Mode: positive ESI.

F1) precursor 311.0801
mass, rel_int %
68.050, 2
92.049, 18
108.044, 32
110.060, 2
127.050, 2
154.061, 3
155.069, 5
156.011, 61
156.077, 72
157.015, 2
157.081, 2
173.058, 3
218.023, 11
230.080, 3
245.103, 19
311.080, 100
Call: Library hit: Sulfadimethoxine; C12H14N4O4S; [M+H]+; COc1cc(NS(=O)(=O)c2ccc(N)cc2)nc(OC)n1. Ambiguous: Sulfadoxine (COc1ncnc(NS(=O)(=O)c2ccc(N)cc2)c1OC) fits too. Observed at 216 s.
Assigned peaks: 311.080 C12H15N4O4S+ precursor | 245.103 C12H13N4O2+ (H2O2S lost) | 218.023 C6H8N3O4S+ (C6H7N lost) | 156.077 C6H10N3O2+ | 156.011 C6H6NO2S+ | 154.061 C6H8N3O2+ | 127.050 C5H7N2O2+ | 110.060 C6H8NO+ | 108.044 C6H6NO+ | 92.049 C6H6N+

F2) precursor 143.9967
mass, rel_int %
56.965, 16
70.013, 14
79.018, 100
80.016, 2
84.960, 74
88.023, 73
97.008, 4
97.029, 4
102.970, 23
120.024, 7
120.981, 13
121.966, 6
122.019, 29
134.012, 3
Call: Not annotated. Observed at 218 s.

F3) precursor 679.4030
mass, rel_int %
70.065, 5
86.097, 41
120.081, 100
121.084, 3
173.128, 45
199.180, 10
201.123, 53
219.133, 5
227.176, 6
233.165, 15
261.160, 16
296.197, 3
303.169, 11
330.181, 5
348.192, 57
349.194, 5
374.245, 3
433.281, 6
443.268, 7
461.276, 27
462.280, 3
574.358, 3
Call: C33H55N6O9+; most likely C33H54N6O9 as [M+H]+. No structure assigned. Likely class: Polypeptides. Observed at 224 s.
Assigned peaks: 348.192 C18H26N3O4+ | 330.181 C18H24N3O3+ | 303.169 C17H23N2O3+ | 261.160 C15H21N2O2+ | 233.165 C14H21N2O+ | 227.176 C12H23N2O2+ | 219.133 C9H19N2O4+ | 201.123 C9H17N2O3+ | 199.180 C11H23N2O+ | 173.128 C8H17N2O2+ | 120.081 C8H10N+ | 86.097 C5H12N+ | 70.065 C4H8N+

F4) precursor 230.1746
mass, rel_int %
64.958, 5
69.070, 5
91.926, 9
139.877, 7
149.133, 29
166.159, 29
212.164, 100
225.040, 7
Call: C12H24NO3+; most likely C12H23NO3 as [M+H]+. No structure assigned. Observed at 238 s.
Assigned peaks: 212.164 C12H22NO2+ (H2O lost) | 166.159 C11H20N+ (CH2O2 + H2O lost) | 149.133 C11H17+ (CH7NO3 lost) | 69.070 C5H9+

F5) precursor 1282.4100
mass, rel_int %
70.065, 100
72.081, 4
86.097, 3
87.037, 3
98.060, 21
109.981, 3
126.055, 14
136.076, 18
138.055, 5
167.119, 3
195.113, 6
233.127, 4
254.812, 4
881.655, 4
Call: No annotation. Observed at 251 s.

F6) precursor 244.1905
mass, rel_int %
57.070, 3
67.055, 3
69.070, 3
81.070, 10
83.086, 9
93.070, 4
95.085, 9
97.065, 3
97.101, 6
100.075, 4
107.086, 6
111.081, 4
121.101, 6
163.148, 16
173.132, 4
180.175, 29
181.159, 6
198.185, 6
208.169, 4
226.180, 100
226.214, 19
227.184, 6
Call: C13H26NO3+; most likely C13H25NO3 as [M+H]+. No structure assigned. Observed at 261 s.
Assigned peaks: 226.180 C13H24NO2+ (H2O lost) | 208.169 C13H22NO+ (2 H2O lost) | 198.185 C12H24NO+ (CH2O2 lost) | 181.159 C12H21O+ (CH5NO2 lost) | 180.175 C12H22N+ (CH2O2 + H2O lost) | 173.132 C13H17+ (H9NO3 lost) | 163.148 C12H19+ (CH7NO3 lost) | 121.101 C9H13+ | 107.086 C8H11+ | 100.075 C5H10NO+ | 97.101 C7H13+ | 95.085 C7H11+ | 83.086 C6H11+ | 81.070 C6H9+
Candidates for C13H25NO3 [M+H]+, with the chance of each: 13-amino-13-oxotridecanoic acid, NC(=O)CCCCCCCCCCCC(=O)O (in silico), p=21% | other, p=79%

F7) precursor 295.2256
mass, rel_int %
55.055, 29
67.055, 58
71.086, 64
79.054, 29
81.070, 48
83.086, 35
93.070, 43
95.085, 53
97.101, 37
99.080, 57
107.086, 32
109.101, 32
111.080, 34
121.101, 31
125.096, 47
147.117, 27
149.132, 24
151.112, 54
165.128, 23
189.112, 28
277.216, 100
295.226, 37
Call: Ion formula C18H31O3+; adduct and structure open. Observed at 263 s.
Assigned peaks: 295.226 C18H31O3+ precursor | 277.216 C18H29O2+ (H2O lost) | 165.128 C11H17O+ | 151.112 C10H15O+ | 149.132 C11H17+ | 147.117 C11H15+ | 125.096 C8H13O+ | 121.101 C9H13+ | 111.080 C7H11O+ | 109.101 C8H13+ | 107.086 C8H11+ | 99.080 C6H11O+ | 97.101 C7H13+ | 95.085 C7H11+ | 93.070 C7H9+ | 83.086 C6H11+ | 81.070 C6H9+ | 79.054 C6H7+ | 71.086 C5H11+ | 67.055 C5H7+ | 55.055 C4H7+

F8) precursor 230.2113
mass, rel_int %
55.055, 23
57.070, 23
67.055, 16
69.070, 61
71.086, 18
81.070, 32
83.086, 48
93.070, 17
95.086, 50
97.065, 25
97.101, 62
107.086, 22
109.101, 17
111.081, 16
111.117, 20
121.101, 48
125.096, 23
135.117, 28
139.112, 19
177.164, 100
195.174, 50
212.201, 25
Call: Ion formula C13H28NO2+; adduct and structure open. Likely class: Fatty Acyls. Observed at 267 s.
Assigned peaks: 212.201 C13H26NO+ (H2O lost) | 195.174 C13H23O+ (H2O + NH3 lost) | 177.164 C13H21+ (2 H2O + NH3 lost) | 135.117 C10H15+ (C3H13NO2 lost) | 125.096 C8H13O+ | 121.101 C9H13+ | 111.117 C8H15+ | 111.081 C7H11O+ | 109.101 C8H13+ | 107.086 C8H11+ | 97.101 C7H13+ | 97.065 C6H9O+ | 95.086 C7H11+ | 93.070 C7H9+ | 83.086 C6H11+ | 81.070 C6H9+ | 71.086 C5H11+ | 69.070 C5H9+ | 67.055 C5H7+ | 57.070 C4H9+ | 55.055 C4H7+

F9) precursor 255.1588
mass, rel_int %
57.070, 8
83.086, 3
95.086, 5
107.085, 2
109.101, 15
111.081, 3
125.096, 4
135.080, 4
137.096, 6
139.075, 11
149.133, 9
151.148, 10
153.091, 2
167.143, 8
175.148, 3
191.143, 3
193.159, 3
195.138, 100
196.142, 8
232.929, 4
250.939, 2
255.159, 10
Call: C14H23O4+; most likely C14H22O4 as [M+H]+. No structure assigned. Observed at 282 s.
Assigned peaks: 255.159 C14H23O4+ precursor | 195.138 C12H19O2+ (C2H4O2 lost) | 167.143 C11H19O+ (C3H4O3 lost) | 151.148 C11H19+ | 149.133 C11H17+ | 139.075 C8H11O2+ | 137.096 C9H13O+ | 125.096 C8H13O+ | 109.101 C8H13+ | 95.086 C7H11+ | 57.070 C4H9+

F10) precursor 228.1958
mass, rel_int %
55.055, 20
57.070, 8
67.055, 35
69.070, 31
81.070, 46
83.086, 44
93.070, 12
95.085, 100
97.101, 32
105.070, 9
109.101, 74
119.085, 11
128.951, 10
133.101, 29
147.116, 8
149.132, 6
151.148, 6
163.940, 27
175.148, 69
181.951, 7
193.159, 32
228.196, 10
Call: Ion formula C13H26NO2+; adduct and structure open. Observed at 283 s.
Assigned peaks: 228.196 C13H26NO2+ precursor | 193.159 C13H21O+ (H2O + NH3 lost) | 175.148 C13H19+ (2 H2O + NH3 lost) | 151.148 C11H19+ (C2H7NO2 lost) | 149.132 C11H17+ (C2H9NO2 lost) | 147.116 C11H15+ (C2H11NO2 lost) | 133.101 C10H13+ (C3H13NO2 lost) | 119.085 C9H11+ | 109.101 C8H13+ | 105.070 C8H9+ | 97.101 C7H13+ | 95.085 C7H11+ | 93.070 C7H9+ | 83.086 C6H11+ | 81.070 C6H9+ | 69.070 C5H9+ | 67.055 C5H7+ | 57.070 C4H9+ | 55.055 C4H7+

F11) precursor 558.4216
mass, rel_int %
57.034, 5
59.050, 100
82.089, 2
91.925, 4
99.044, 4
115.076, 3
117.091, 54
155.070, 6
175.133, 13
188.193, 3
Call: PPG (9), CC(O)COC(C)COC(C)COC(C)COC(C)COC(C)COC(C)COC(C)COC(C)CO; C27H56O10, [M+NH4]+. No standard was run. Observed at 291 s.
Assigned peaks: 175.133 C9H19O3+ | 155.070 C8H11O3+ | 117.091 C6H13O2+ | 59.050 C3H7O+ | 57.034 C3H5O+
Candidates for C27H56O10 [M+NH4]+, with the chance of each: PPG (9), CC(O)COC(C)COC(C)COC(C)COC(C)COC(C)COC(C)COC(C)COC(C)CO, p=97% | other, p=3%

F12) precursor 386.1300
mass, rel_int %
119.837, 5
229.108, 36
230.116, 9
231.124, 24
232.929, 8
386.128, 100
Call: C18H20N5O3S+; most likely C18H19N5O3S as [M+H]+. No structure assigned. Observed at 306 s.
Assigned peaks: 386.128 C18H20N5O3S+ precursor | 231.124 C12H15N4O+ | 229.108 C12H13N4O+
Candidates for C18H19N5O3S [M+H]+, with the chance of each: Nc1ccc(S(=O)(=O)Nc2nc3ccccc3nc2N2CCOCC2)cc1, p=11% | other, p=89%

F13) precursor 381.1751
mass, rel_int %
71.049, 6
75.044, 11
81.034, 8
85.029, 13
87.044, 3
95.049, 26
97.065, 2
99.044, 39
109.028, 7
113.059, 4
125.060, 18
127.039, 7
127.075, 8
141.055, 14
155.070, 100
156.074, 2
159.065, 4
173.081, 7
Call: Ion formula C16H29O10+; adduct and structure open. Observed at 312 s.
Assigned peaks: 173.081 C8H13O4+ | 155.070 C8H11O3+ | 141.055 C7H9O3+ | 127.075 C7H11O2+ | 127.039 C6H7O3+ | 125.060 C7H9O2+ | 109.028 C6H5O2+ | 99.044 C5H7O2+ | 95.049 C6H7O+ | 85.029 C4H5O2+ | 81.034 C5H5O+ | 75.044 C3H7O2+ | 71.049 C4H7O+
Candidates for C16H30O11 [M+H-H2O]+, with the chance of each: COCC1OC(OC2C(COC)OC(O)C(OC)C2O)C(OC)C(O)C1O, p=30% | COCC1OC(OC2C(COC)OC(O)C(O)C2OC)C(O)C(OC)C1O, p=12% | other, p=58%

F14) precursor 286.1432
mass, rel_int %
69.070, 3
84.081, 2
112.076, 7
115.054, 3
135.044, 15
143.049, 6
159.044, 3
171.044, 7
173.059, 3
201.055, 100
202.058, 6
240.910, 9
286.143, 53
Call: [M+H]+, C17H19NO3, O=C(C=CC=Cc1ccc2c(c1)OCO2)N1CCCCC1, Piperine [level 2] A positional isomer or stereoisomer could give the same spectrum. Observed at 318 s.
Assigned peaks: 286.143 C17H20NO3+ precursor | 201.055 C12H9O3+ (*C(=O)C=CC=Cc1ccc2c(c1)OCO2) | 173.059 C11H9O2+ (*C=CC=Cc1ccc2c(c1)OCO2) | 171.044 C11H7O2+ | 159.044 C10H7O2+ | 143.049 C10H7O+ | 135.044 C8H7O2+ | 115.054 C9H7+ | 112.076 C6H10NO+ (*C(=O)N1CCCCC1) | 84.081 C5H10N+ tetrahydropyridinium (piperidine type)

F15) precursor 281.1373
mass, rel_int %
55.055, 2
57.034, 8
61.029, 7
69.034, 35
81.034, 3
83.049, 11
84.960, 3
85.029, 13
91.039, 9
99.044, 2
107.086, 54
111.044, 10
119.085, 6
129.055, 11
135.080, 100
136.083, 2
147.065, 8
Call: Ion formula C15H21O5+; adduct and structure open. Observed at 330 s.
Assigned peaks: 147.065 C6H11O4+ | 135.080 C9H11O+ | 129.055 C6H9O3+ | 119.085 C9H11+ | 111.044 C6H7O2+ | 107.086 C8H11+ | 91.039 C3H7O3+ | 85.029 C4H5O2+ | 83.049 C5H7O+ | 69.034 C4H5O+ | 61.029 C2H5O2+ | 57.034 C3H5O+
Candidates for C15H22O6 [M+H-H2O]+, with the chance of each: Cc1ccc(C2OC(CO)C(O)C(C(O)CO)O2)cc1C, p=27% | Cc1ccc(C2OCC(O)C(C(O)C(O)CO)O2)cc1C, p=9% | Cc1ccc(C2OCC(O)C(C(O)C(O)CO)O2)c(C)c1, p=7% | other, p=57%

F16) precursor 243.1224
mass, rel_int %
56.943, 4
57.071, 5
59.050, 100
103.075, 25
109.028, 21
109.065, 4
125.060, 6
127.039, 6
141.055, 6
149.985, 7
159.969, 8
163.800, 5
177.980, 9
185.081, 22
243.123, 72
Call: Ion formula C12H19O5+; adduct and structure open. Observed at 333 s.
Assigned peaks: 243.123 C12H19O5+ precursor | 185.081 C9H13O4+ (C3H6O lost) | 141.055 C7H9O3+ | 127.039 C6H7O3+ | 125.060 C7H9O2+ | 109.065 C7H9O+ | 109.028 C6H5O2+ | 103.075 C5H11O2+ | 59.050 C3H7O+ | 57.071 C4H9+

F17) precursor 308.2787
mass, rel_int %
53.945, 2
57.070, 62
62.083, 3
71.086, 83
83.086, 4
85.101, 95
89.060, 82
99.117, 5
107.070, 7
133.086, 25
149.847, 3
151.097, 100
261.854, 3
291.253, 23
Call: C16H38NO4+; most likely C16H34O4 as [M+NH4]+. No structure assigned. Observed at 351 s.
Assigned peaks: 291.253 C16H35O4+ (NH3 lost) | 151.097 C6H15O4+ | 107.070 C4H11O3+ | 99.117 C7H15+ | 85.101 C6H13+ | 83.086 C6H11+ | 71.086 C5H11+ | 57.070 C4H9+
Candidates for C16H34O4 [M+NH4]+, with the chance of each: 2-[2-(2-decoxyethoxy)ethoxy]ethanol, CCCCCCCCCCOCCOCCOCCO, p=49% | 2-[2-[2-(8-methylnonoxy)ethoxy]ethoxy]ethanol, CC(C)CCCCCCCOCCOCCOCCO, p=14% | 2-[2-[2-(3-methylnonoxy)ethoxy]ethoxy]ethanol, CCCCCCC(C)CCOCCOCCOCCO, p=6% | 2-[2-[2-(7-methylnonoxy)ethoxy]ethoxy]ethanol, CCC(C)CCCCCCOCCOCCOCCO, p=4% | other, p=27%

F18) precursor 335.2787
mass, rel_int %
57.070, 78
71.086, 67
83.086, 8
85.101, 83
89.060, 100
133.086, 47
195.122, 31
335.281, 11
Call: Ion formula C18H39O5+; adduct and structure open. Observed at 353 s.
Assigned peaks: 335.281 C18H39O5+ precursor | 195.122 C8H19O5+ | 85.101 C6H13+ | 83.086 C6H11+ | 71.086 C5H11+ | 57.070 C4H9+

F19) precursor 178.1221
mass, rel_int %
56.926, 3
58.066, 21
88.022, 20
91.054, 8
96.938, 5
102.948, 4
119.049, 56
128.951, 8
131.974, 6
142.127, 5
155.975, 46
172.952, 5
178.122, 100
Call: Ion formula C11H16NO+; adduct and structure open. Observed at 361 s.
Assigned peaks: 178.122 C11H16NO+ precursor | 119.049 C8H7O+ (C3H9N lost) | 91.054 C7H7+ (C4H9NO lost) | 58.066 C3H8N+
Candidates for C11H16NO [M]+, with the chance of each: trimethyl(phenacyl)azanium, C[N+](C)(C)CC(=O)c1ccccc1, p=23% | (3-formylphenyl)methyl-trimethylazanium, C[N+](C)(C)Cc1cccc(C=O)c1, p=18% | (2-formylphenyl)methyl-trimethylazanium, C[N+](C)(C)Cc1ccccc1C=O, p=17% | (4-formylphenyl)methyl-trimethylazanium, C[N+](C)(C)Cc1ccc(C=O)cc1, p=4% | other, p=38%

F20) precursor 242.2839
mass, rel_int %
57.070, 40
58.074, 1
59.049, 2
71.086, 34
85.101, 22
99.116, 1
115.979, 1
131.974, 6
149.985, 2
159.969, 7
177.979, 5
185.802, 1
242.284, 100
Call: Ion formula C16H36N+; adduct and structure open. Likely class: Organonitrogen compounds. Observed at 373 s.
Assigned peaks: 242.284 C16H36N+ precursor | 85.101 C6H13+ | 71.086 C5H11+ | 57.070 C4H9+

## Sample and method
Organism: Homo sapiens
Instrument: Q Exactive
Preparation in this study: C18 reversed-phase UHPLC, positive mode, Thermo Q-Exactive; 5 µL injection.
Time: 16:00
Method: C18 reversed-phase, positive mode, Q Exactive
Data set: SEED - - part 1 Jan 2018
